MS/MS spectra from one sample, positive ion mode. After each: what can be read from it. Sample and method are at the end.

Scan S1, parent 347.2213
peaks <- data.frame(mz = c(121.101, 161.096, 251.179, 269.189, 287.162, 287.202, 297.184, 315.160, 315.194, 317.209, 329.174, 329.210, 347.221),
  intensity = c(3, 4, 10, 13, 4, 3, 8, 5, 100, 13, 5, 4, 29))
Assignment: Ion C21H31O4+, likely [M+H]+ of C21H30O4; structure open. Confidence 0.93. tR 8.5 min.
Fragment ions: 251.179 C19H23+ loss of C2H8O4; 269.189 C19H25O+ loss of C2H6O3; 287.162 C18H23O3+ loss of C3H8O; 297.184 C20H25O2+ loss of CH6O2; 315.194 C20H27O3+ loss of CH4O; 317.209 C20H29O3+ loss of CH2O; 329.210 C21H29O3+ loss of H2O; 347.221 C21H31O4+ (precursor)

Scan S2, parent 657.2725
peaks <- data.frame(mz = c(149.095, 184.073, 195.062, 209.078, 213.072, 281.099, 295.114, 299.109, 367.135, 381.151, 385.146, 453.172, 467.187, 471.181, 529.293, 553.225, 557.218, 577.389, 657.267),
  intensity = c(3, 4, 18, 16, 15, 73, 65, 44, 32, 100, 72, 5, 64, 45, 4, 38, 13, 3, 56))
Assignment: Ion C29H46NaO15+, likely [M+Na]+ of C29H46O15; structure open. Class: Carboxylic acids and derivatives. Confidence 0.98. tR 8.6 min.
Fragment ions: 195.062 C8H12NaO4+; 209.078 C9H14NaO4+; 213.072 C8H14NaO5+; 281.099 C12H18NaO6+; 295.114 C13H20NaO6+; 299.109 C12H20NaO7+; 367.135 C16H24NaO8+; 381.151 C17H26NaO8+; 385.146 C16H26NaO9+; 467.187 C21H32NaO10+; 471.181 C20H32NaO11+; 557.218 C24H38NaO13+; 657.267 C29H46NaO15+ (precursor)
Possible structures for C29H46O15 [M+Na]+ (probability): 18% COC(=O)CC(C)OC(=O)CC(C)OC(=O)CC(C)OC(=O)CC(C)OC(=O)CC(C)OC(=O)CC(C)OC(=O)CC(C)O (in silico); 82% none of these

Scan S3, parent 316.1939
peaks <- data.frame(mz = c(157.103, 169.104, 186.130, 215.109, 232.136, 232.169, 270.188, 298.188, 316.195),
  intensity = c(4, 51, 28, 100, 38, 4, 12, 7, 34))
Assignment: Ion C16H30NO3S+, likely [M+H]+ of C16H29NO3S; structure open. Confidence 0.92. tR 8.9 min.
Fragment ions: 169.104 C10H17S+; 186.130 C10H20NS+; 215.109 C11H19O2S+; 232.136 C11H22NO2S+ loss of C5H8O; 270.188 C15H28NOS+ loss of CH2O2; 316.195 C16H30NO3S+ (precursor)

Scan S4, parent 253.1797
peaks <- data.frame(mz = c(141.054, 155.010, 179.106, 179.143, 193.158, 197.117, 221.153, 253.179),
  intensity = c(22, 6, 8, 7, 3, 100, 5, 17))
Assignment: Ion C15H25O3+, likely [M+H]+ of C15H24O3; structure open. Confidence 0.90. tR 8.9 min.
Fragment ions: 141.054 C7H9O3+; 179.106 C11H15O2+ loss of C4H10O; 179.143 C12H19O+ loss of C3H6O2; 197.117 C11H17O3+ loss of C4H8; 221.153 C14H21O2+ loss of CH4O; 253.179 C15H25O3+ (precursor)

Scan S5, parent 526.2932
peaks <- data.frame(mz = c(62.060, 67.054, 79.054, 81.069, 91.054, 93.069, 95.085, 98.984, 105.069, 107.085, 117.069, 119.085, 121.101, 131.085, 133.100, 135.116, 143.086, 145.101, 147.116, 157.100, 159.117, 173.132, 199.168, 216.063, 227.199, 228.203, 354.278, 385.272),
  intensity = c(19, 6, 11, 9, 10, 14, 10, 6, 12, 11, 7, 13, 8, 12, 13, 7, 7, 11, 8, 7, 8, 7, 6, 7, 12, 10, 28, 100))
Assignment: Lipid: LPE 22:6 (C27H44NO7P, [M+H]+). tR 9.0 min.
Fragment ions: 62.060 C2H8NO+; 67.054 C5H7+; 79.054 C6H7+; 81.069 C6H9+; 91.054 C7H7+; 93.069 C7H9+; 95.085 C7H11+; 98.984 H4O4P+; 105.069 C8H9+; 107.085 C8H11+; 117.069 C9H9+; 119.085 C9H11+; 121.101 C9H13+; 131.085 C10H11+; 133.100 C10H13+; 135.116 C10H15+; 143.086 C11H11+; 145.101 C11H13+; 147.116 C11H15+; 157.100 C12H13+; 159.117 C12H15+; 173.132 C13H17+; 199.168 C12H23O2+; 216.063 C5H15NO6P+; 227.199 C14H27O2+; 354.278 C24H36NO+; 385.272 C25H37O3+

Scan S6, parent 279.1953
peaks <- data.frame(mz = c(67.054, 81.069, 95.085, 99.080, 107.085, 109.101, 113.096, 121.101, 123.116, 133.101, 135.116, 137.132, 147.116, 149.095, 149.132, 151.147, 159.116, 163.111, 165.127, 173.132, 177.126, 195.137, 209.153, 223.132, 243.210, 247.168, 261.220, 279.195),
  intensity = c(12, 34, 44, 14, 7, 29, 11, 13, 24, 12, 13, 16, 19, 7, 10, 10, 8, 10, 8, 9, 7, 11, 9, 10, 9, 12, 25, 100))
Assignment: The ion is C17H27O3+. Confidence 0.98. tR 9.1 min.
Fragment ions: 67.054 C5H7+; 81.069 C6H9+; 95.085 C7H11+; 99.080 C6H11O+; 107.085 C8H11+; 109.101 C8H13+; 113.096 C7H13O+; 121.101 C9H13+; 123.116 C9H15+; 133.101 C10H13+; 135.116 C10H15+; 137.132 C10H17+; 147.116 C11H15+; 149.095 C10H13O+; 149.132 C11H17+; 151.147 C11H19+; 159.116 C12H15+; 163.111 C11H15O+; 165.127 C11H17O+; 173.132 C13H17+; 177.126 C12H17O+; 195.137 C12H19O2+ loss of C5H8O; 209.153 C13H21O2+ loss of C4H6O; 223.132 C13H19O3+ loss of C4H8; 247.168 C16H23O2+ loss of CH4O; 279.195 C17H27O3+ (precursor)

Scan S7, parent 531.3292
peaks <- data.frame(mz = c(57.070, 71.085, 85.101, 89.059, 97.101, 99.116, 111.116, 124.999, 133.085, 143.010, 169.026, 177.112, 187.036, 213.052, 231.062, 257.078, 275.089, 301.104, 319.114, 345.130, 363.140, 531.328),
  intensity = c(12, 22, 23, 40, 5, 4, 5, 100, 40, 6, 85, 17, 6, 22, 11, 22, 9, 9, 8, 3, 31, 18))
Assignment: Ion C24H52O10P+, likely [M+H]+ of C24H51O10P; structure open. Class: Organic phosphoric acids and derivatives. Confidence 0.97. tR 9.1 min.
Fragment ions: 57.070 C4H9+; 71.085 C5H11+; 85.101 C6H13+; 89.059 C4H9O2+; 97.101 C7H13+; 111.116 C8H15+; 124.999 C2H6O4P+; 133.085 C6H13O3+; 143.010 C2H8O5P+; 169.026 C4H10O5P+; 177.112 C8H17O4+; 187.036 C4H12O6P+; 213.052 C6H14O6P+; 231.062 C6H16O7P+; 257.078 C8H18O7P+; 275.089 C8H20O8P+; 301.104 C10H22O8P+; 319.114 C10H24O9P+; 363.140 C12H28O10P+; 531.328 C24H52O10P+ (precursor)
Possible structures for C24H51O10P [M+H]+ (probability): 21% CCCCCCCCCCCCOCCOCCOCCOCCOCCOCCOP(=O)(O)O (in silico); 79% none of these

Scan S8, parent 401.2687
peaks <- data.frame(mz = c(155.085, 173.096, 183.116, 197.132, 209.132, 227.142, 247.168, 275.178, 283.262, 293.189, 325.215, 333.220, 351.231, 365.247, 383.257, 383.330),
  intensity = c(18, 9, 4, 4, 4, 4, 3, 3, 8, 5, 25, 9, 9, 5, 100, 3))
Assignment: The ion is C25H37O4+. Confidence 0.99. tR 9.2 min.
Fragment ions: 155.085 C12H11+; 173.096 C12H13O+; 197.132 C15H17+; 325.215 C22H29O2+ loss of C3H8O2; 333.220 C24H29O+ loss of CH8O3; 351.231 C24H31O2+ loss of CH6O2; 365.247 C25H33O2+ loss of 2 H2O; 383.257 C25H35O3+ loss of H2O

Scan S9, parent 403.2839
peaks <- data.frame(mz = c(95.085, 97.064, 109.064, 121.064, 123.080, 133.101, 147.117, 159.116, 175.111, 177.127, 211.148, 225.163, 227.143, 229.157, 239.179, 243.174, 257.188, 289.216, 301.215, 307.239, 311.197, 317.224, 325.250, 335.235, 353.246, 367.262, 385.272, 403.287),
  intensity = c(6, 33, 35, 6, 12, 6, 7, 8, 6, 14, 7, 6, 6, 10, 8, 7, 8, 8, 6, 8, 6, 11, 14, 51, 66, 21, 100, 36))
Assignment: The ion is C25H39O4+. Class: Steroids and steroid derivatives. Confidence 1.00. tR 9.4 min.
Fragment ions: 95.085 C7H11+; 97.064 C6H9O+; 109.064 C7H9O+; 121.064 C8H9O+; 123.080 C8H11O+; 133.101 C10H13+; 147.117 C11H15+; 159.116 C12H15+; 175.111 C12H15O+; 177.127 C12H17O+; 211.148 C16H19+; 225.163 C17H21+; 227.143 C16H19O+; 229.157 C16H21O+; 239.179 C18H23+; 243.174 C17H23O+; 257.188 C18H25O+; 301.215 C20H29O2+; 317.224 C24H29+ loss of CH10O4; 325.250 C23H33O+ loss of C2H6O3; 335.235 C24H31O+ loss of CH8O3; 353.246 C24H33O2+ loss of CH6O2; 367.262 C25H35O2+ loss of 2 H2O; 385.272 C25H37O3+ loss of H2O; 403.287 C25H39O4+ (precursor)

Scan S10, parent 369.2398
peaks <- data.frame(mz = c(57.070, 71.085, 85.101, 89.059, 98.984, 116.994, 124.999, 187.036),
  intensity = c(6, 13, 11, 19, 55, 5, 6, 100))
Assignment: Ion C17H38O6P+, likely [M+H]+ of C17H37O6P; structure open. Class: Organic phosphoric acids and derivatives. Confidence 0.93. tR 9.4 min.
Fragment ions: 57.070 C4H9+; 71.085 C5H11+; 85.101 C6H13+; 89.059 C4H9O2+; 98.984 H4O4P+; 124.999 C2H6O4P+; 187.036 C4H12O6P+
Possible structures for C17H37O6P [M+H]+ (probability): 23% 2-(2-tridecoxyethoxy)ethyl dihydrogen phosphate, CCCCCCCCCCCCCOCCOCCOP(=O)(O)O; 13% 2-[2-(11-methyldodecoxy)ethoxy]ethyl dihydrogen phosphate, CC(C)CCCCCCCCCCOCCOCCOP(=O)(O)O; 64% none of these

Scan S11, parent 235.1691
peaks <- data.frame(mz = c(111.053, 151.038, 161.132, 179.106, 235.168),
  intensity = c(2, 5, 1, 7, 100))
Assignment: The ion is C15H23O2+. Confidence 0.95. tR 9.4 min.
Fragment ions: 161.132 C12H17+ loss of C3H6O2; 179.106 C11H15O2+ loss of C4H8; 235.168 C15H23O2+ (precursor)

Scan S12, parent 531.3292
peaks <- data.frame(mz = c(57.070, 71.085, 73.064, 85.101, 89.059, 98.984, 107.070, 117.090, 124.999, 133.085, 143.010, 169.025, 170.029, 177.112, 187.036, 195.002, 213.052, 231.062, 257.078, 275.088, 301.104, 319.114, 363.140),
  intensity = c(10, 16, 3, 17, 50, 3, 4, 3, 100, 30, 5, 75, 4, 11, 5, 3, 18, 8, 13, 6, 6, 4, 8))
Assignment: Ion C24H52O10P+, likely [M+H]+ of C24H51O10P; structure open. Class: Organic phosphoric acids and derivatives. Confidence 0.97. tR 9.6 min.
Fragment ions: 57.070 C4H9+; 71.085 C5H11+; 85.101 C6H13+; 89.059 C4H9O2+; 124.999 C2H6O4P+; 133.085 C6H13O3+; 143.010 C2H8O5P+; 169.025 C4H10O5P+; 177.112 C8H17O4+; 187.036 C4H12O6P+; 213.052 C6H14O6P+; 231.062 C6H16O7P+; 257.078 C8H18O7P+; 275.088 C8H20O8P+; 301.104 C10H22O8P+; 319.114 C10H24O9P+; 363.140 C12H28O10P+
Possible structures for C24H51O10P [M+H]+ (probability): 21% CCCCCCCCCCCCOCCOCCOCCOCCOCCOCCOP(=O)(O)O (in silico); 79% none of these

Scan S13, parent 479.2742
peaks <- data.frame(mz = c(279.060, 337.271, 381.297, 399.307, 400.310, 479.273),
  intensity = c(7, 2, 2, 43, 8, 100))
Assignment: Ion C21H45NaO8P+, likely [M+Na]+ of C21H45O8P; structure open. Class: Organic phosphoric acids and derivatives. Confidence 0.94. tR 9.7 min.
Fragment ions: 279.060 C8H17NaO7P+; 381.297 C21H42NaO4+ loss of H3PO4; 399.307 C21H44NaO5+ loss of HPO3; 479.273 C21H45NaO8P+ (precursor)
Possible structures for C21H45O8P [M+Na]+ (probability): 45% CCCCCCCCCCCCCOCCOCCOCCOCCOP(=O)(O)O; 6% CC(C)CCCCCCCCCCOCCOCCOCCOCCOP(=O)(O)O (in silico); 49% none of these

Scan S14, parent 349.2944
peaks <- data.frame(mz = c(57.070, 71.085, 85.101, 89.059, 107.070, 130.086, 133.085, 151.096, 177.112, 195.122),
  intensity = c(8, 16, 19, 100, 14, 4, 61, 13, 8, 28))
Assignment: Ion C19H41O5+, likely [M+H]+ of C19H40O5; structure open. Confidence 0.98. tR 9.8 min.
Fragment ions: 57.070 C4H9+; 71.085 C5H11+; 85.101 C6H13+; 107.070 C4H11O3+; 151.096 C6H15O4+; 195.122 C8H19O5+
Possible structures for C19H40O5 [M+H]+ (probability): 43% 2-[2-[2-(2-undecoxyethoxy)ethoxy]ethoxy]ethanol, CCCCCCCCCCCOCCOCCOCCOCCO; 6% 2-[2-[2-[2-(3-methyldecoxy)ethoxy]ethoxy]ethoxy]ethanol, CCCCCCCC(C)CCOCCOCCOCCOCCO; 5% 2-[2-[2-[2-(2-methyldecoxy)ethoxy]ethoxy]ethoxy]ethanol, CCCCCCCCC(C)COCCOCCOCCOCCO; 4% 2-[2-[2-[2-(9-methyldecoxy)ethoxy]ethoxy]ethoxy]ethanol, CC(C)CCCCCCCCOCCOCCOCCOCCO; 3% 2-[2-[2-[2-(4-methyldecoxy)ethoxy]ethoxy]ethoxy]ethanol, CCCCCCC(C)CCCOCCOCCOCCOCCO; 39% none of these

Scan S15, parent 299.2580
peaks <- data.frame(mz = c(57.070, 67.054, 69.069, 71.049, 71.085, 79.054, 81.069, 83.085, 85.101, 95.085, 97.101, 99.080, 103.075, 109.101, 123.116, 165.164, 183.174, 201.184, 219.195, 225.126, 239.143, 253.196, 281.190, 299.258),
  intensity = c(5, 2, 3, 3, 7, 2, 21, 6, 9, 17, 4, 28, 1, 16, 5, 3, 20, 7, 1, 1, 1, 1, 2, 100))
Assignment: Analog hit: MG 12:0 | [M+H-H2O]+ | delta +42.0470 | +C3H6. That gives C18H35O3+. The scaffold is a hypothesis. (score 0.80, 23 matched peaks). tR 10.0 min.
Fragment ions: 57.070 C4H9+; 67.054 C5H7+; 69.069 C5H9+; 71.049 C4H7O+; 71.085 C5H11+; 79.054 C6H7+; 81.069 C6H9+; 83.085 C6H11+; 85.101 C6H13+; 95.085 C7H11+; 97.101 C7H13+; 99.080 C6H11O+; 103.075 C5H11O2+; 109.101 C8H13+; 123.116 C9H15+; 165.164 C12H21+; 183.174 C12H23O+; 201.184 C12H25O2+ loss of C6H10O; 299.258 C18H35O3+ (precursor)

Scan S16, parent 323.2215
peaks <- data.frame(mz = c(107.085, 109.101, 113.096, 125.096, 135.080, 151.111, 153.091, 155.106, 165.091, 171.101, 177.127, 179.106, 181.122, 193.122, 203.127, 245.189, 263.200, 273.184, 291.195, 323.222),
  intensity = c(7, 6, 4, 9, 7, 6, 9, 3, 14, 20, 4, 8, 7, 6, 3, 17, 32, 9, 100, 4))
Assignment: The ion is C19H31O4+. Confidence 1.00. tR 10.0 min.
Fragment ions: 107.085 C8H11+; 109.101 C8H13+; 113.096 C7H13O+; 125.096 C8H13O+; 135.080 C9H11O+; 151.111 C10H15O+; 153.091 C9H13O2+; 165.091 C10H13O2+; 171.101 C9H15O3+; 177.127 C12H17O+; 179.106 C11H15O2+; 181.122 C11H17O2+; 193.122 C12H17O2+; 245.189 C17H25O+ loss of C2H6O3; 263.200 C17H27O2+ loss of C2H4O2; 273.184 C18H25O2+ loss of CH6O2; 291.195 C18H27O3+ loss of CH4O; 323.222 C19H31O4+ (precursor)

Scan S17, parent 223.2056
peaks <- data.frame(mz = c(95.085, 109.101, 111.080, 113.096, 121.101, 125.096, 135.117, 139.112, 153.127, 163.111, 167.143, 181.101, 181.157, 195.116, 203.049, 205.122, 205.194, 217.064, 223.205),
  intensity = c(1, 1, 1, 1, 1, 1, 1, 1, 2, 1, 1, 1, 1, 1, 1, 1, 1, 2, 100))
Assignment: Ion C15H27O+, likely [M+H]+ of C15H26O; structure open. Confidence 0.97. tR 10.2 min.
Fragment ions: 95.085 C7H11+; 109.101 C8H13+; 111.080 C7H11O+; 113.096 C7H13O+; 121.101 C9H13+; 125.096 C8H13O+ loss of C7H14; 135.117 C10H15+ loss of C5H12O; 139.112 C9H15O+ loss of C6H12; 153.127 C10H17O+ loss of C5H10; 167.143 C11H19O+ loss of C4H8; 181.157 C12H21O+ loss of C3H6; 205.194 C15H25+ loss of H2O; 223.205 C15H27O+ (precursor)

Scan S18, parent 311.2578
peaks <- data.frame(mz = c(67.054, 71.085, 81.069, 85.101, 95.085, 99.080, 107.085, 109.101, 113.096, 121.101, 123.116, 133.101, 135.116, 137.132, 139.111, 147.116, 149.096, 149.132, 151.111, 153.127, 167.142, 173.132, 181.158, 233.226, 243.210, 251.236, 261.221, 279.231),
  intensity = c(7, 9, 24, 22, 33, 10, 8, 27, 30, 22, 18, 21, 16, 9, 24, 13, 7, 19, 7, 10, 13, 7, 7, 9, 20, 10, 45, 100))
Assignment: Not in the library, but it fragments like FA 18:2;O offset by +14.0157 = +CH2. So [M+H]+ of C19H34O3. Most simply one more CH2 (methylated form or homolog), position undetermined. Treat the relationship as a lead only. tR 10.3 min.
Fragment ions: 81.069 C6H9+; 95.085 C7H11+; 99.080 C6H11O+; 107.085 C8H11+; 109.101 C8H13+; 113.096 C7H13O+; 121.101 C9H13+; 123.116 C9H15+; 133.101 C10H13+; 135.116 C10H15+; 137.132 C10H17+; 139.111 C9H15O+; 147.116 C11H15+; 149.132 C11H17+; 151.111 C10H15O+; 153.127 C10H17O+; 167.142 C11H19O+; 181.158 C12H21O+; 233.226 C17H29+ loss of C2H6O3; 243.210 C18H27+ loss of CH8O3; 251.236 C17H31O+ loss of C2H4O2; 261.221 C18H29O+ loss of CH6O2; 279.231 C18H31O2+ loss of CH4O

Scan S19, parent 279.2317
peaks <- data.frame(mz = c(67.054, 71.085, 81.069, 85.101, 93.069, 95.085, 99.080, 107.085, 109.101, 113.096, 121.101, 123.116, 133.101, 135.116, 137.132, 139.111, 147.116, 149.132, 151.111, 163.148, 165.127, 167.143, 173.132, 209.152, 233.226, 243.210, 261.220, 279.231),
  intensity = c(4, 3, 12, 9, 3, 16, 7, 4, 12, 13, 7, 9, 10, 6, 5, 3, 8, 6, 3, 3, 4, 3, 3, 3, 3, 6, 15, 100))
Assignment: The ion is C18H31O2+. Confidence 1.00. May be an in-source fragment of S18. tR 10.3 min.
Fragment ions: 67.054 C5H7+; 71.085 C5H11+; 81.069 C6H9+; 85.101 C6H13+; 93.069 C7H9+; 95.085 C7H11+; 99.080 C6H11O+; 107.085 C8H11+; 109.101 C8H13+; 113.096 C7H13O+; 121.101 C9H13+; 123.116 C9H15+; 133.101 C10H13+; 135.116 C10H15+; 137.132 C10H17+; 139.111 C9H15O+; 147.116 C11H15+; 149.132 C11H17+; 151.111 C10H15O+; 163.148 C12H19+; 165.127 C11H17O+; 167.143 C11H19O+; 209.152 C13H21O2+ loss of C5H10; 233.226 C17H29+ loss of CH2O2; 243.210 C18H27+ loss of 2 H2O; 261.220 C18H29O+ loss of H2O; 279.231 C18H31O2+ (precursor)

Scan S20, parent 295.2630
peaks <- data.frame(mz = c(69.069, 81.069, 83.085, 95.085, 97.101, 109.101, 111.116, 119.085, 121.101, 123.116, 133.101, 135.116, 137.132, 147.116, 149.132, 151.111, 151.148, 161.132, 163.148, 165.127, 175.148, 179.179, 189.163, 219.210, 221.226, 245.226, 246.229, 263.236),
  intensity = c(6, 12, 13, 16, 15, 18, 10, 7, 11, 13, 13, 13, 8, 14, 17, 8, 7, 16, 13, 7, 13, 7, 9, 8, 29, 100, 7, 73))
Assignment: The ion is C19H35O2+. Class: Fatty Acyls. Confidence 1.00. tR 10.3 min.
Fragment ions: 69.069 C5H9+; 81.069 C6H9+; 83.085 C6H11+; 95.085 C7H11+; 97.101 C7H13+; 109.101 C8H13+; 111.116 C8H15+; 119.085 C9H11+; 121.101 C9H13+; 123.116 C9H15+; 133.101 C10H13+; 135.116 C10H15+; 137.132 C10H17+; 147.116 C11H15+; 149.132 C11H17+; 151.111 C10H15O+; 151.148 C11H19+; 161.132 C12H17+; 163.148 C12H19+; 165.127 C11H17O+; 179.179 C13H23+; 219.210 C16H27+ loss of C3H8O2; 221.226 C16H29+ loss of C3H6O2; 245.226 C18H29+ loss of CH6O2; 263.236 C18H31O+ loss of CH4O

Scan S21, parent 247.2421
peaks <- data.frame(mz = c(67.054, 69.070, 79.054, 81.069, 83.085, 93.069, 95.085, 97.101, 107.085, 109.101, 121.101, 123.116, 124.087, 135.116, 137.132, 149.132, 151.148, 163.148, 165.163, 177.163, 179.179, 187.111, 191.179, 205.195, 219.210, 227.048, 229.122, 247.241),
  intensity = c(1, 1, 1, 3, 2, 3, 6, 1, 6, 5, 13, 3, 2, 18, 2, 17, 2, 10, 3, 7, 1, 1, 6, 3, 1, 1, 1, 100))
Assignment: The ion is C18H31+. May be an in-source fragment. Confidence 1.00. tR 10.6 min.
Fragment ions: 67.054 C5H7+; 69.070 C5H9+; 81.069 C6H9+; 83.085 C6H11+; 93.069 C7H9+; 95.085 C7H11+; 97.101 C7H13+; 107.085 C8H11+; 109.101 C8H13+; 121.101 C9H13+; 123.116 C9H15+; 135.116 C10H15+; 137.132 C10H17+; 149.132 C11H17+ loss of C7H14; 151.148 C11H19+ loss of C7H12; 163.148 C12H19+ loss of C6H12; 165.163 C12H21+ loss of C6H10; 177.163 C13H21+ loss of C5H10; 179.179 C13H23+ loss of C5H8; 191.179 C14H23+ loss of C4H8; 205.195 C15H25+ loss of C3H6; 219.210 C16H27+ loss of C2H4; 247.241 C18H31+ (precursor)

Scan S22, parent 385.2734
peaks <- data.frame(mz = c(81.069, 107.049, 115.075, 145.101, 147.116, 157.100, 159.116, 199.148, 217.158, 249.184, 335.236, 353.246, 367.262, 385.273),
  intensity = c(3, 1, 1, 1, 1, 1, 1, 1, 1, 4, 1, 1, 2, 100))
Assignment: The ion is C25H37O3+. Class: Steroids and steroid derivatives. Confidence 0.99. tR 10.6 min.
Fragment ions: 81.069 C6H9+; 107.049 C7H7O+; 115.075 C6H11O2+; 145.101 C11H13+; 147.116 C11H15+; 157.100 C12H13+; 159.116 C12H15+; 199.148 C15H19+; 217.158 C15H21O+; 249.184 C16H25O2+; 335.236 C24H31O+ loss of CH6O2; 353.246 C24H33O2+ loss of CH4O; 367.262 C25H35O2+ loss of H2O; 385.273 C25H37O3+ (precursor)

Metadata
Source given for the study: environmental samples
Acquired on: LTQ Orbitrap Elite
Setting: pier ocean water
Latitude and longitude as deposited: 32.58 N, 117.14 W
Material: seawater or river water
Extract: PPL solid-phase extraction
Site: Imperial Beach
Method: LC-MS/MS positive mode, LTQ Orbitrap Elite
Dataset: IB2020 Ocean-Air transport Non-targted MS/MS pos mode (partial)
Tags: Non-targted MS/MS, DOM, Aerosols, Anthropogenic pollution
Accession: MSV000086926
